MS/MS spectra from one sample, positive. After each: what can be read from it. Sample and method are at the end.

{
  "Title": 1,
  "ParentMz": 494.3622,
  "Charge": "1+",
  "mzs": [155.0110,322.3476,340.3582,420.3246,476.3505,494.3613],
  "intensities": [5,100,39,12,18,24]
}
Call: Lipid LPE O-20:1 (C25H52NO6P, [M+H]+); chains and positions are not fixed. Confidence 0.91. It comes off at 12.5 min.
Assigned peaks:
  155.0110 = C3H8O5P+
  322.3476 = C22H44N+
  340.3582 = C22H46NO+
  420.3246 = C22H47NO4P+
  476.3505 = C25H51NO5P+
  494.3613 = precursor

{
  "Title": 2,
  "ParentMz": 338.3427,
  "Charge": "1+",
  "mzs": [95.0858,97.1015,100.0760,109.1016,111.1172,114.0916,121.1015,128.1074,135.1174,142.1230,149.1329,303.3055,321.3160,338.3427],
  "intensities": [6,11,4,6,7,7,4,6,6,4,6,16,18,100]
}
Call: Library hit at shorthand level: FA 22:1 amide | C22H43NO | [M+H]+. It comes off at 14.1 min.
Assigned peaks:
  95.0858 = C7H11+
  97.1015 = C7H13+
  100.0760 = C5H10NO+
  109.1016 = C8H13+
  111.1172 = C8H15+
  114.0916 = C6H12NO+
  121.1015 = C9H13+
  128.1074 = C7H14NO+
  135.1174 = C10H15+
  142.1230 = C8H16NO+
  149.1329 = C11H17+
  303.3055 = C22H39+
  321.3160 = C22H41O+
  338.3427 = precursor

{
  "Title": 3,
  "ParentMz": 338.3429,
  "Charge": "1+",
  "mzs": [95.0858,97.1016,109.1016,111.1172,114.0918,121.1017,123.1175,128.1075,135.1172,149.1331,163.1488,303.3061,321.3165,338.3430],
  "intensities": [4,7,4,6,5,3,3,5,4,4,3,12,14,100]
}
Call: C22H43NO, seen as [M+H]+: FA 22:1 amide. It comes off at 14.4 min.
Assigned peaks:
  97.1016 = C7H13+
  109.1016 = C8H13+
  111.1172 = C8H15+
  114.0918 = C6H12NO+
  121.1017 = C9H13+
  123.1175 = C9H15+
  128.1075 = C7H14NO+
  135.1172 = C10H15+
  149.1331 = C11H17+
  163.1488 = C12H19+
  303.3061 = C22H39+
  321.3165 = C22H41O+
  338.3430 = precursor

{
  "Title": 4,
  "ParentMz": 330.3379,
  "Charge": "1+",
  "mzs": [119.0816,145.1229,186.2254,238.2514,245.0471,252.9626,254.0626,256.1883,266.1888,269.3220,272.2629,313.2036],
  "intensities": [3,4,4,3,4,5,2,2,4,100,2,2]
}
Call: Ion formula C20H44NO2+; adduct and structure open. Confidence 0.94. It comes off at 14.8 min.
Structure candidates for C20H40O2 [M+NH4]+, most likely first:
  eicosanoate, CCCCCCCCCCCCCCCCCCCC(=O)O: 0.18
  ethyl stearate, CCCCCCCCCCCCCCCCCC(=O)OCC: 0.06
  Octadecyl acetate, CCCCCCCCCCCCCCCCCCOC(C)=O: 0.04
  Decyl decanoate, CCCCCCCCCCOC(=O)CCCCCCCCC: 0.03
  10-methylundecyl octanoate, CCCCCCCC(=O)OCCCCCCCCCC(C)C: 0.03
  something else: 0.66
Assigned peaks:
  269.3220 = C19H41+

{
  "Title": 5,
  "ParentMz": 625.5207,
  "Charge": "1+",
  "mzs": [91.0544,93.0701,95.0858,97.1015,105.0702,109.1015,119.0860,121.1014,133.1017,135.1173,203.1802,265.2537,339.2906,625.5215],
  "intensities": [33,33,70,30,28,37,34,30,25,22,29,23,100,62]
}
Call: Ion C41H69O4+, likely [M+H-H2O]+ of C41H70O5; structure open. Confidence 0.98. It comes off at 15.2 min.
Assigned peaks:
  91.0544 = C7H7+
  93.0701 = C7H9+
  95.0858 = C7H11+
  97.1015 = C7H13+
  105.0702 = C8H9+
  109.1015 = C8H13+
  119.0860 = C9H11+
  121.1014 = C9H13+
  133.1017 = C10H13+
  135.1173 = C10H15+
  203.1802 = C15H23+
  265.2537 = C18H33O+
  339.2906 = C21H39O3+
  625.5215 = precursor

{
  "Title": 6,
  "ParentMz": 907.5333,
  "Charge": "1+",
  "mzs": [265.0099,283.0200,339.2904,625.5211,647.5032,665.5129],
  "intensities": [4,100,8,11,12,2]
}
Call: Ion C47H81NaO13P+, likely [M+Na]+ of C47H81O13P; structure open. Confidence 0.98. It comes off at 15.3 min.
Assigned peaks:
  265.0099 = C6H11NaO8P+
  283.0200 = C6H13NaO9P+
  339.2904 = C21H39O3+

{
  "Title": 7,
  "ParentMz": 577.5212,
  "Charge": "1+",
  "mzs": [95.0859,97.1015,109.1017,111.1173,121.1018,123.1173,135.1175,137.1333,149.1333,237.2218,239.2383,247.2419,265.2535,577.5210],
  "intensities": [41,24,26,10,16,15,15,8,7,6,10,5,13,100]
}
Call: Ion formula C37H69O4+; adduct and structure open. Confidence 1.00. It comes off at 15.5 min.
Assigned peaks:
  95.0859 = C7H11+
  97.1015 = C7H13+
  109.1017 = C8H13+
  111.1173 = C8H15+
  121.1018 = C9H13+
  123.1173 = C9H15+
  135.1175 = C10H15+
  137.1333 = C10H17+
  149.1333 = C11H17+
  237.2218 = C16H29O+
  239.2383 = C16H31O+
  247.2419 = C18H31+
  265.2535 = C18H33O+
  577.5210 = precursor

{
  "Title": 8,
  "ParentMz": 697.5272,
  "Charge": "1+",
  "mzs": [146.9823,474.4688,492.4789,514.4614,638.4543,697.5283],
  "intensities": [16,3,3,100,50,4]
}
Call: Lipid SM 32:1;O2 (C37H75N2O6P, [M+Na]+); chains and positions are not fixed. Confidence 0.97. It comes off at 16.2 min.
Assigned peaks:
  146.9823 = C2H5NaO4P+
  638.4543 = C34H66NNaO6P+
  697.5283 = precursor

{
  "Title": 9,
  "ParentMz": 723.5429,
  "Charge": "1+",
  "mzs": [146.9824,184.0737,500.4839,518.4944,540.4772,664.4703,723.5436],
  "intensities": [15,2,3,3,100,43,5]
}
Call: Lipid SM 34:2;O2 (C39H77N2O6P, [M+Na]+); chains and positions are not fixed. Confidence 0.98. It comes off at 16.5 min.
Assigned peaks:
  146.9824 = C2H5NaO4P+
  664.4703 = C36H68NNaO6P+
  723.5436 = precursor

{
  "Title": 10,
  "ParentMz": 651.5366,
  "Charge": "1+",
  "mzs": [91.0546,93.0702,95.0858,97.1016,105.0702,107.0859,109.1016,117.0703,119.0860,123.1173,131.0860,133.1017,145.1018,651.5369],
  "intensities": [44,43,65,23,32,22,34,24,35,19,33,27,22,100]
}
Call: Ion C43H71O4+, likely [M+H-H2O]+ of C43H72O5; structure open. Class: Glycerolipids. Confidence 0.95. It comes off at 16.9 min.
Assigned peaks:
  91.0546 = C7H7+
  93.0702 = C7H9+
  95.0858 = C7H11+
  97.1016 = C7H13+
  105.0702 = C8H9+
  107.0859 = C8H11+
  109.1016 = C8H13+
  117.0703 = C9H9+
  119.0860 = C9H11+
  123.1173 = C9H15+
  131.0860 = C10H11+
  133.1017 = C10H13+
  145.1018 = C11H13+
  651.5369 = precursor

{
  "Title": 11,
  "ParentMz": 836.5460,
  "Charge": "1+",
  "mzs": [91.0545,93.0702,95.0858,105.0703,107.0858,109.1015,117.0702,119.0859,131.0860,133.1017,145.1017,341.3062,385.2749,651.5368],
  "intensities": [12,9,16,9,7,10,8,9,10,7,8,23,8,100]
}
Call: [M+H]+ of PS 40:6, C46H78NO10P (rule-based lipid annotation). It comes off at 17.0 min.
Assigned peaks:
  91.0545 = C7H7+
  93.0702 = C7H9+
  95.0858 = C7H11+
  105.0703 = C8H9+
  107.0858 = C8H11+
  109.1015 = C8H13+
  117.0702 = C9H9+
  119.0859 = C9H11+
  131.0860 = C10H11+
  133.1017 = C10H13+
  145.1017 = C11H13+
  341.3062 = C21H41O3+
  385.2749 = C25H37O3+

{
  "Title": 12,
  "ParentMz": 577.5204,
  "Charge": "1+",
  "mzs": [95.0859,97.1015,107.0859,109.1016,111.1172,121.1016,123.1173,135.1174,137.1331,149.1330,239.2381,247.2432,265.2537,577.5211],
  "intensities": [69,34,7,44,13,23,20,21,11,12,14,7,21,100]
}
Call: Ion formula C37H69O4+; adduct and structure open. Class: Glycerolipids. Confidence 1.00. It comes off at 17.2 min.
Assigned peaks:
  95.0859 = C7H11+
  97.1015 = C7H13+
  107.0859 = C8H11+
  109.1016 = C8H13+
  111.1172 = C8H15+
  121.1016 = C9H13+
  123.1173 = C9H15+
  135.1174 = C10H15+
  137.1331 = C10H17+
  149.1330 = C11H17+
  239.2381 = C16H31O+
  247.2432 = C18H31+
  265.2537 = C18H33O+
  577.5211 = precursor

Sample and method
Organism or sample type: Homo sapiens
Mass spectrometer: LTQ Orbitrap Velos
Preparation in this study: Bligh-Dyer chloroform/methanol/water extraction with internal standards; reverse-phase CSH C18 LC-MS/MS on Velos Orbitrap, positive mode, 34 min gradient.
Strain: HEK293T
Time: 48 h
Treatment: viral protein S plasmid
Material: cells
Study: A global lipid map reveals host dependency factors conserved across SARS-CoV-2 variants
